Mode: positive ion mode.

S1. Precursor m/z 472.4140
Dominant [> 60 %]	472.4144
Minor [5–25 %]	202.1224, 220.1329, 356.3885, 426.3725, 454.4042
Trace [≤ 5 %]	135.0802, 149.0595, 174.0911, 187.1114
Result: Ion formula probably C31H54NO2+. RT 48.6 min.
Fragment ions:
- 472.4144: precursor
- 454.4042: C31H52NO+
- 426.3725: C29H48NO+
- 356.3885: C23H50NO+
- 220.1329: C13H18NO2+
- 202.1224: C13H16NO+
- 187.1114: C13H15O+
- 174.0911: C11H12NO+
- 149.0595: C9H9O2+
- 135.0802: C9H11O+

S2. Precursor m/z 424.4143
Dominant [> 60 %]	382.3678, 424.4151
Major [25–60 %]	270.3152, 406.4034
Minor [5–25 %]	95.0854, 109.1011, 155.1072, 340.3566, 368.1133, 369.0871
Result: Composition C27H54NO2+; not identified further. RT 48.9 min.
Fragment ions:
- 424.4151: precursor
- 406.4034: C27H52NO+
- 382.3678: C24H48NO2+
- 340.3566: C22H46NO+
- 270.3152: C18H40N+
- 155.1072: C9H15O2+
- 109.1011: C8H13+
- 95.0854: C7H11+
Chance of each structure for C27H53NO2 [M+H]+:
- CCCCCCCCCCCCCCCCCCNC(=O)CCCCCCCC=O (in silico) (0.13)
- none of these (0.87)

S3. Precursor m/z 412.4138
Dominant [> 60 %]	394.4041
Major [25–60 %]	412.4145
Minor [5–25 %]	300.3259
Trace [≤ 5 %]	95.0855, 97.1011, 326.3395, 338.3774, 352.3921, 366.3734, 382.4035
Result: Likely formula C26H53NO2 ([M+H]+, ion C26H54NO2+). RT 49.1 min.
Fragment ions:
- 412.4145: precursor
- 394.4041: C26H52NO+
- 300.3259: C19H42NO+

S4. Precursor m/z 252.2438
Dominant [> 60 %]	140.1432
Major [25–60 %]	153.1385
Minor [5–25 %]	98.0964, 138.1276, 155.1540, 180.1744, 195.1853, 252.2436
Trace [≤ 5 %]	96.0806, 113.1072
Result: Likely formula C15H29N3 ([M+H]+, ion C15H30N3+). RT 49.8 min.
Fragment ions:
- 252.2436: precursor
- 195.1853: C12H23N2+
- 180.1744: C12H22N+
- 155.1540: C9H19N2+
- 153.1385: C9H17N2+
- 140.1432: C9H18N+
- 138.1276: C9H16N+
- 98.0964: C6H12N+

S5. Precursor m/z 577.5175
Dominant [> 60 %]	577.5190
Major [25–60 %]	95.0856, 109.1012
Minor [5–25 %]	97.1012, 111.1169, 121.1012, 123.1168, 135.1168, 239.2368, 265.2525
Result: Composition C37H69O4+; not identified further. Class: Glycerolipids. RT 49.8 min.
Fragment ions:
- 577.5190: precursor
- 265.2525: C18H33O+
- 239.2368: C16H31O+
- 135.1168: C10H15+
- 123.1168: C9H15+
- 121.1012: C9H13+
- 111.1169: C8H15+
- 109.1012: C8H13+
- 97.1012: C7H13+
- 95.0856: C7H11+

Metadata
Species: Homo sapiens
MS platform: LTQ Orbitrap Velos
Method: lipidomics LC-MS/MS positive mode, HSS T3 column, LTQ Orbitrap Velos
Material: primary human airway epithelial cells
Time: 24 h
Treatment: mock infection
Data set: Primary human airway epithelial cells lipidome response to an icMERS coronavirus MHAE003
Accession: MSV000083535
